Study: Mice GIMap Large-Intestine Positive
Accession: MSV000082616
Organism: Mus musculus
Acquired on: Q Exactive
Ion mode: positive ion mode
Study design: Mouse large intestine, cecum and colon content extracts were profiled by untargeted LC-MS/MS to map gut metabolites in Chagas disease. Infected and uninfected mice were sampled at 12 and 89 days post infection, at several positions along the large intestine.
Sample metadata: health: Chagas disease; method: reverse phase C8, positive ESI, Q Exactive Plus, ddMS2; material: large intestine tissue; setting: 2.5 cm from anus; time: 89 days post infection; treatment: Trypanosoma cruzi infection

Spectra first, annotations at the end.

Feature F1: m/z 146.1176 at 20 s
60.0811 45 C3H10N+ (loss of C4H6O2)
72.0809 10 C4H10N+ (loss of C3H6O2)
86.0601 5 C4H8NO+ (loss of C3H8O)
87.0441 100 C4H7O2+ (loss of C3H9N)
100.0758 3
112.1122 2
146.1176 56 precursor
Feature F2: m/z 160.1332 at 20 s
55.0546 26 C4H7+
58.0654 1
59.0494 5 C3H7O+
60.0810 39 C3H10N+
83.0491 6 C5H7O+ (loss of C3H11NO)
86.9927 1
100.0244 1
101.0597 50 C5H9O2+ (loss of C3H9N)
110.0087 1
113.9636 2
118.0650 1
128.0192 2
160.1332 100 precursor
Feature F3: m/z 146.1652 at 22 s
58.0654 8 C3H8N+ (loss of C4H12N2)
60.0810 14
72.0808 100 C4H10N+ from *CCCCN
75.0917 4 C3H11N2+ (loss of C4H9N)
84.0808 8
87.0441 33
112.1120 24
129.1386 7 C7H17N2+ (loss of NH3)
146.1651 6 precursor
Feature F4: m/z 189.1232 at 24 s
55.0546 14 C4H7+
60.0810 11 C3H10N+
70.0652 34 C4H8N+
72.0808 100 C4H10N+
74.0713 11
84.0808 52 C5H10N+
85.0284 16 C4H5O2+
86.0964 22 C5H12N+
101.0083 11
116.0708 11 C5H10NO2+ (loss of C3H7NO)
118.0863 23 C5H12NO2+ (loss of C3H5NO)
119.0191 8
126.0912 16 C7H12NO+ (loss of CH5NO2)
129.0035 6
129.1022 6 C6H13N2O+ (loss of C2H4O2)
130.0863 18 C6H12NO2+ (loss of C2H5NO)
143.1179 10 C7H15N2O+ (loss of CH2O2)
144.1133 6
159.0139 9
166.0020 17
184.0126 20
189.1231 9 precursor
Feature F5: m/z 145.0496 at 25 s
53.0390 7 C4H5+ (loss of C2H4O4)
55.0182 5 C3H3O+ (loss of C3H6O3)
57.0339 6 C3H5O+ (loss of C3H4O3)
69.0336 2
70.0652 5
71.0492 32 C4H7O+ (loss of C2H2O3)
81.0335 11 C5H5O+ (loss of CH2O2 + H2O)
84.9595 4
85.0285 10 C4H5O2+ (loss of C2H4O2)
86.0966 5
99.0441 100 C5H7O2+ (loss of CH2O2)
99.0998 2
127.0390 20 C6H7O3+ (loss of H2O)
130.9821 3
145.0497 17 precursor
Feature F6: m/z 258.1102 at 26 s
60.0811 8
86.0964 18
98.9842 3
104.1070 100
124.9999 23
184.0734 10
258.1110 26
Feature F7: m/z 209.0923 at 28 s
69.0699 9
70.0652 62
74.0237 21 C2H4NO2+
84.0444 30
84.0808 21
86.0965 36
93.0701 10
94.0652 100 C6H8N+
99.0078 14 C4H3O3+
104.0495 9 C7H6N+
118.0652 30 C8H8N+ (loss of C2H5NO3)
120.0444 36 C7H6NO+ (loss of C3H7NO2)
132.0443 15 C8H6NO+ (loss of C2H7NO2)
136.0758 36 C8H10NO+ (loss of C2H3NO2)
146.0601 76 C9H8NO+ (loss of CH5NO2)
150.0551 21 C8H8NO2+ (loss of C2H5NO)
163.0868 11 C9H11N2O+ (loss of CH2O2)
174.0551 33 C10H8NO2+ (loss of H2O + NH3)
175.1190 12
181.0972 31
192.0656 63 C10H10NO3+ (loss of NH3)
209.0932 31 precursor
Feature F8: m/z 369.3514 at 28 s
55.0546 12 C4H7+
57.0702 13 C4H9+
67.0544 23 C5H7+
69.0701 16 C5H9+
70.0653 12
81.0699 38 C6H9+
83.0857 14 C6H11+
91.0543 12 C7H7+
93.0699 18 C7H9+
95.0856 42 C7H11+
105.0700 21 C8H9+
107.0855 16 C8H11+
109.1012 25 C8H13+
119.0857 18 C9H11+
121.1012 11 C9H13+
133.1014 15 C10H13+
135.1168 28 C10H15+
147.1168 48 C11H15+
149.1327 11 C11H17+
161.1326 32 C12H17+
175.1479 14 C13H19+
369.3512 100 precursor
Feature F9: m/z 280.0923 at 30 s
60.0810 4 C3H10N+ protonated trimethylamine
67.0542 4
70.0652 11
72.0808 3
81.0698 3
84.0444 3
84.0809 6
86.0965 25 C5H12N+
95.0853 3
104.1070 84 C5H14NO+ choline
120.0810 7
129.1022 4
149.0232 3
150.0266 3
181.9791 4
199.9901 4
221.0186 100 C5H11NaO6P+ from *CCOP(=O)([O-])OCC(O)CO
280.0922 83 precursor
Feature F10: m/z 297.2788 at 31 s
55.0546 63 C4H7+
57.0702 53 C4H9+
67.0544 51 C5H7+
69.0700 100 C5H9+
71.0856 34 C5H11+
79.0543 24 C6H7+
81.0699 67 C6H9+
83.0855 61 C6H11+
84.0808 23
93.0699 48 C7H9+
95.0855 66 C7H11+
97.0648 28 C6H9O+
97.1012 46 C7H13+
107.0855 42 C8H11+
109.1012 34 C8H13+
121.1013 49 C9H13+
135.1168 45 C10H15+
136.0756 22
149.1327 30 C11H17+
163.1483 19 C12H19+
247.2422 64 C18H31+ (loss of CH6O2)
265.2529 53 C18H33O+ (loss of CH4O)
Feature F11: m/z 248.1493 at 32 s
60.0811 10 C3H10N+
70.0652 2
84.0808 2
85.0284 100 C4H5O2+
87.0441 3
103.0390 12 C4H7O3+
144.1020 3 C7H14NO2+
189.0760 8 C8H13O5+ (loss of C3H9N)
248.1493 60 precursor
Feature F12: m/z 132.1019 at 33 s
69.0700 5 C5H9+ (loss of CH5NO2)
72.0808 4
86.0964 100 C5H12N+ (loss of CH2O2)
87.0554 2
90.0550 57 C3H8NO2+ (loss of C3H6)
114.0663 2
132.1020 4 precursor

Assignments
F1 (146.1176): Composition C7H16NO2+; not identified further.
F2 (160.1332): Composition C8H18NO2+; not identified further.
F3 (146.1652): [M+H]+ of spermidine (C7H19N3); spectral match. NCCCCNCCCN. (Organonitrogen compounds)
F4 (189.1232): C8H17N2O3+; most likely C8H16N2O3 as [M+H]+. No structure assigned.
F5 (145.0496): Composition C6H9O4+; not identified further.
F6 (258.1102): Unassigned.
F7 (209.0923): Tentative: Kynurenine (C10H12N2O3, [M+H]+), Nc1ccccc1C(=O)CC(N)C(=O)O, or a close isomer. Class: Organooxygen compounds.
F8 (369.3514): Precursor ion composition C27H45+; no structure assigned.
F9 (280.0923): Level 2: Glycero-3-phosphocholine | C8H20NO6P | [M+Na]+ | C[N+](C)(C)CCOP(=O)([O-])OCC(O)CO. Belongs to Lipids and lipid-like molecules / Glycerophospholipids.
F10 (297.2788): C19H37O2+ fits the precursor and fragments; [M+H]+ of C19H36O2. Structure not assigned.
F11 (248.1493): CAR 4:0;O, C11H21NO5, [M+H]+ (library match). Only the carbons, unsaturation and extra oxygens of the chain are known.
F12 (132.1019): Composition C6H14NO2+; not identified further. Class: Carboxylic acids and derivatives.
